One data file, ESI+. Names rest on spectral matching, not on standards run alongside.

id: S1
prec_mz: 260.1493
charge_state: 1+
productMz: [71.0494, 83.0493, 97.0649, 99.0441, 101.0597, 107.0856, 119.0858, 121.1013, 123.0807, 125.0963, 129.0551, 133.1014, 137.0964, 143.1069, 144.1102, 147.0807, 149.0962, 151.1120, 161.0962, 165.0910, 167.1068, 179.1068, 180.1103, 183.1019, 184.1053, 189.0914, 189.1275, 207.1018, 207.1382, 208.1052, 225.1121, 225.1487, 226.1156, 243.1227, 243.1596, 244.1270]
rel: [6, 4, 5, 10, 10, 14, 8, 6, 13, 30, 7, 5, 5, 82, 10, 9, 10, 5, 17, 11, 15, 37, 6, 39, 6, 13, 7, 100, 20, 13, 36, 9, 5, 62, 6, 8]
Composition C12H22NO5+; not identified further. (p = 1.00). RT 166 s.
Assigned peaks: 243.1227 C12H19O5+ (NH3 lost); 225.1121 C12H17O4+ (H2O + NH3 lost); 207.1018 C12H15O3+ (2 H2O + NH3 lost); 189.0914 C12H13O2+ (H9NO3 lost); 183.1019 C10H15O3+ (C2H7NO2 lost); 179.1068 C11H15O2+ (CH7NO3 lost); 167.1068 C10H15O2+ (C2H7NO3 lost); 165.0910 C10H13O2+ (C2H9NO3 lost); 161.0962 C11H13O+ (CH9NO4 lost); 151.1120 C10H15O+; 149.0962 C10H13O+; 147.0807 C10H11O+; 143.1069 C8H15O2+; 137.0964 C9H13O+; 133.1014 C10H13+; 129.0551 C6H9O3+; 125.0963 C8H13O+; 123.0807 C8H11O+; 121.1013 C9H13+; 119.0858 C9H11+; 107.0856 C8H11+; 101.0597 C5H9O2+; 99.0441 C5H7O2+; 97.0649 C6H9O+; 83.0493 C5H7O+; 71.0494 C4H7O+

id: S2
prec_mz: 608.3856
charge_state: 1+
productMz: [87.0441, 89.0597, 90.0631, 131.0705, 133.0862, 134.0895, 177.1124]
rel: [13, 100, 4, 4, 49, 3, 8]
Formula C26H54O14, ion [M+NH4]+. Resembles HO-PEG13-OH (OCCOCCOCCOCCOCCOCCOCCOCCOCCOCCOCCOCCOCCO) but not peak for peak; possibly an isomer. RT 167 s.
Assigned peaks: 177.1124 C8H17O4+; 133.0862 C6H13O3+; 89.0597 C4H9O2+; 87.0441 C4H7O2+

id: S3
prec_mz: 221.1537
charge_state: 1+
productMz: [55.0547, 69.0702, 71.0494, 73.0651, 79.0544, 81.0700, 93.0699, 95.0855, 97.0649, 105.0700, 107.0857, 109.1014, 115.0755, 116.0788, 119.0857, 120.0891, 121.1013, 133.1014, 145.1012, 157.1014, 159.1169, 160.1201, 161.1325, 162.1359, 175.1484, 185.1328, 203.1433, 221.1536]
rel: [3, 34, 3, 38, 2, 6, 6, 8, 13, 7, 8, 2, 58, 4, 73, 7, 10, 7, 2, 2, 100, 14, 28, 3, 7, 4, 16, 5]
Composition C14H21O2+; not identified further. (p = 1.00). RT 168 s.
Assigned peaks: 221.1536 C14H21O2+ precursor; 203.1433 C14H19O+ (H2O lost); 175.1484 C13H19+ (CH2O2 lost); 161.1325 C12H17+ (C2H4O2 lost); 159.1169 C12H15+ (C2H6O2 lost); 133.1014 C10H13+ (C4H8O2 lost); 121.1013 C9H13+; 119.0857 C9H11+; 115.0755 C6H11O2+; 107.0857 C8H11+; 105.0700 C8H9+; 97.0649 C6H9O+; 95.0855 C7H11+; 93.0699 C7H9+; 81.0700 C6H9+; 73.0651 C4H9O+; 69.0702 C5H9+

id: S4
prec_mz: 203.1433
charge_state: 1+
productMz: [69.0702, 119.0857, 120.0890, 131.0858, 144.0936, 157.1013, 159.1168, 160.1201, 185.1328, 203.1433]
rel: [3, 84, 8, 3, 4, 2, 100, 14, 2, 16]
Composition C14H19O+; not identified further. (p = 0.99). RT 168 s.
Assigned peaks: 203.1433 C14H19O+ precursor; 159.1168 C12H15+ (C2H4O lost); 119.0857 C9H11+ (C5H8O lost)

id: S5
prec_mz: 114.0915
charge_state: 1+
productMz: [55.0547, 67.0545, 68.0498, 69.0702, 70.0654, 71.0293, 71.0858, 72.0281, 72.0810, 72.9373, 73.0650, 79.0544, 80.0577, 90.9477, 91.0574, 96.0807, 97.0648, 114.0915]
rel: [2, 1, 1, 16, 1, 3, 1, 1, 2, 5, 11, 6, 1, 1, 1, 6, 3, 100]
Composition C6H12NO+; not identified further. (p = 1.00). RT 169 s.
Assigned peaks: 114.0915 C6H12NO+ precursor; 97.0648 C6H9O+ (NH3 lost); 96.0807 C6H10N+ (H2O lost); 79.0544 C6H7+ (H2O + NH3 lost); 73.0650 C4H9O+ (C2H3N lost); 72.0810 C4H10N+ (C2H2O lost); 70.0654 C4H8N+ (C2H4O lost); 69.0702 C5H9+ (CH3NO lost); 68.0498 C4H6N+ (C2H6O lost); 67.0545 C5H7+ (CH5NO lost); 55.0547 C4H7+ (C2H5NO lost)

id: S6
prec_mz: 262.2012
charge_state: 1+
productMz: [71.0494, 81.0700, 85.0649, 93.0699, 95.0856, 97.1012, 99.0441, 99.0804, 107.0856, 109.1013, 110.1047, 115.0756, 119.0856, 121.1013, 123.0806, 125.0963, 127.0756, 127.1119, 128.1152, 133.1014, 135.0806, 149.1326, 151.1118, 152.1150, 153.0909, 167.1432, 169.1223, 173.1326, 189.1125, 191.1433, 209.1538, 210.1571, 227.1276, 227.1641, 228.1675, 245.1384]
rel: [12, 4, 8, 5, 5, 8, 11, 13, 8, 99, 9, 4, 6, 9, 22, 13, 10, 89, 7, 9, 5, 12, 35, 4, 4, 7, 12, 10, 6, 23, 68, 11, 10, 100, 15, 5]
C13H28NO4+; most likely C13H24O4 as [M+NH4]+. No structure assigned. (p = 0.99). RT 169 s.
Ranked candidates for C13H24O4 [M+NH4]+: CC(=O)CCC(O)C1(C)CCC(C(C)(C)O)O1, p=0.11; none of these, p=0.89
Assigned peaks: 227.1641 C13H23O3+ (H2O + NH3 lost); 209.1538 C13H21O2+ (2 H2O + NH3 lost); 191.1433 C13H19O+ (H9NO3 lost); 189.1125 C9H17O4+ (C4H11N lost); 173.1326 C13H17+ (H11NO4 lost); 169.1223 C10H17O2+ (C3H11NO2 lost); 167.1432 C11H19O+ (C2H9NO3 lost); 151.1118 C10H15O+; 149.1326 C11H17+; 135.0806 C9H11O+; 133.1014 C10H13+; 127.1119 C8H15O+; 127.0756 C7H11O2+; 125.0963 C8H13O+; 123.0806 C8H11O+; 121.1013 C9H13+; 119.0856 C9H11+; 115.0756 C6H11O2+; 109.1013 C8H13+; 107.0856 C8H11+; 99.0804 C6H11O+; 99.0441 C5H7O2+; 97.1012 C7H13+; 95.0856 C7H11+; 93.0699 C7H9+; 85.0649 C5H9O+; 81.0700 C6H9+; 71.0494 C4H7O+

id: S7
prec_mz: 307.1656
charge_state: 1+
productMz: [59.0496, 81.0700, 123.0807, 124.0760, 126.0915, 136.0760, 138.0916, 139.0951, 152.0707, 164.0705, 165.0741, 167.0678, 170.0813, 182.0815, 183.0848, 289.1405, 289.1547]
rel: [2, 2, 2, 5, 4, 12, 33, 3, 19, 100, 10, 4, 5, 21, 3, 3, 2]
Composition C16H23N2O4+; not identified further. (p = 0.99). RT 170 s.
Assigned peaks: 182.0815 C9H12NO3+; 170.0813 C8H12NO3+; 164.0705 C9H10NO2+; 152.0707 C8H10NO2+; 138.0916 C8H12NO+; 136.0760 C8H10NO+; 126.0915 C7H12NO+; 124.0760 C7H10NO+

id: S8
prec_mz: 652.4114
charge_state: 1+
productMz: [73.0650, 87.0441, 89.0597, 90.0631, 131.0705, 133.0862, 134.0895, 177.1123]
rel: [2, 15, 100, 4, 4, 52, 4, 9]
C28H58O15, [M+NH4]+: HO-PEG14-OH or an isomer (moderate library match). O(CCOCCOCCOCCOCCO)CCOCCOCCOCCOCCOCCOCCOCCOCCO. RT 170 s.
Assigned peaks: 177.1123 C8H17O4+; 133.0862 C6H13O3+; 131.0705 C6H11O3+; 89.0597 C4H9O2+; 87.0441 C4H7O2+; 73.0650 C4H9O+

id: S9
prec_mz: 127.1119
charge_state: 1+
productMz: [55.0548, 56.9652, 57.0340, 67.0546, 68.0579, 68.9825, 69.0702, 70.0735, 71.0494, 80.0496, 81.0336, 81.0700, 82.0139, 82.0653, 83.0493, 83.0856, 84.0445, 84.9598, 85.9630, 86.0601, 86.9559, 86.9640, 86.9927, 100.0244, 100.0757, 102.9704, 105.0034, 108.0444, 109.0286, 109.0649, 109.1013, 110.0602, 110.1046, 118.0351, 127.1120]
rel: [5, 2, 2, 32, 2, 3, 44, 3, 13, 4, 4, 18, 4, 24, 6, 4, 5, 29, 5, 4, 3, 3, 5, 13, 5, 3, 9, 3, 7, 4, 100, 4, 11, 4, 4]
Composition C8H15O+; not identified further. (p = 1.00). RT 171 s.
Ranked candidates for C8H14O [M+H]+: sulcatone, CC(=O)CCC=C(C)C, p=0.17; 5-Octen-2-one, CCC=CCCC(C)=O, p=0.05; 5-Methyl-5-hepten-2-one, CC=C(C)CCC(C)=O, p=0.05; none of these, p=0.73
Assigned peaks: 127.1120 C8H15O+ precursor; 109.1013 C8H13+ (H2O lost); 83.0493 C5H7O+ (C3H8 lost); 81.0700 C6H9+ (C2H6O lost); 71.0494 C4H7O+ (C4H8 lost); 69.0702 C5H9+ (C3H6O lost); 67.0546 C5H7+ (C3H8O lost); 55.0548 C4H7+ (C4H8O lost)

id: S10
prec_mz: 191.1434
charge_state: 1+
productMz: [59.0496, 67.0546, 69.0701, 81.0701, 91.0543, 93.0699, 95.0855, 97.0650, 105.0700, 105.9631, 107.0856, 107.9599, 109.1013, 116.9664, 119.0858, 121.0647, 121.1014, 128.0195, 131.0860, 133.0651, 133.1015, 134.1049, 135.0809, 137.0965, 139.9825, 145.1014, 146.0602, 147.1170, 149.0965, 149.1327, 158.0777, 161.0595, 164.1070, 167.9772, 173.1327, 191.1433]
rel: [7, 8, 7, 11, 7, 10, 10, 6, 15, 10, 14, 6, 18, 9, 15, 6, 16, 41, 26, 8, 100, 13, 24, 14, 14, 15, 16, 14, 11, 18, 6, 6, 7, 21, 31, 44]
Composition C13H19O+; not identified further. (p = 1.00). RT 172 s.
Assigned peaks: 191.1433 C13H19O+ precursor; 173.1327 C13H17+ (H2O lost); 149.1327 C11H17+ (C2H2O lost); 149.0965 C10H13O+ (C3H6 lost); 147.1170 C11H15+ (C2H4O lost); 145.1014 C11H13+ (C2H6O lost); 137.0965 C9H13O+ (C4H6 lost); 135.0809 C9H11O+ (C4H8 lost); 133.1015 C10H13+ (C3H6O lost); 133.0651 C9H9O+ (C4H10 lost); 131.0860 C10H11+ (C3H8O lost); 121.1014 C9H13+ (C4H6O lost); 121.0647 C8H9O+ (C5H10 lost); 119.0858 C9H11+ (C4H8O lost); 109.1013 C8H13+ (C5H6O lost); 107.0856 C8H11+ (C5H8O lost); 105.0700 C8H9+ (C5H10O lost); 97.0650 C6H9O+ (C7H10 lost); 95.0855 C7H11+ (C6H8O lost); 93.0699 C7H9+ (C6H10O lost); 91.0543 C7H7+; 81.0701 C6H9+; 69.0701 C5H9+; 67.0546 C5H7+; 59.0496 C3H7O+

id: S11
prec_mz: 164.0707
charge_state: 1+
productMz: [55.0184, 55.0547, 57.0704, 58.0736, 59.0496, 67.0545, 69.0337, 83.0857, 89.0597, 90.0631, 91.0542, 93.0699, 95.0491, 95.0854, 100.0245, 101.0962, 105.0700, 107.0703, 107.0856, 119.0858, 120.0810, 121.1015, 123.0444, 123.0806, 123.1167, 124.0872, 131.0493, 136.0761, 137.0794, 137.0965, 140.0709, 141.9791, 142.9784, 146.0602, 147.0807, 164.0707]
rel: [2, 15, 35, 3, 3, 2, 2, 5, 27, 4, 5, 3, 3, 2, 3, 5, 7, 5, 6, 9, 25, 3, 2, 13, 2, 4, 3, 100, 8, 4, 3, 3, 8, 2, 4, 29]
Composition C9H10NO2+; not identified further. (p = 1.00). RT 174 s.
Ranked candidates for C9H11NO3 [M+H-H2O]+: Tyrosine, NC(Cc1ccc(O)cc1)C(=O)O, p=0.15; none of these, p=0.85
Assigned peaks: 164.0707 C9H10NO2+ precursor; 136.0761 C8H10NO+ (CO lost); 120.0810 C8H10N+ (CO2 lost); 105.0700 C8H9+ (CHNO2 lost); 91.0542 C7H7+ (C2H3NO2 lost); 55.0547 C4H7+

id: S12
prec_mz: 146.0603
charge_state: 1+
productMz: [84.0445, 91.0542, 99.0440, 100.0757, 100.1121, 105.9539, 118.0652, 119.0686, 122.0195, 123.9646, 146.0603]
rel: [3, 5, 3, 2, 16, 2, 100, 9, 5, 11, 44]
Composition C9H8NO+; not identified further. Class: Indoles and derivatives. (p = 1.00). RT 174 s.
Assigned peaks: 146.0603 C9H8NO+ precursor; 118.0652 C8H8N+ (CO lost); 91.0542 C7H7+ (C2HNO lost)
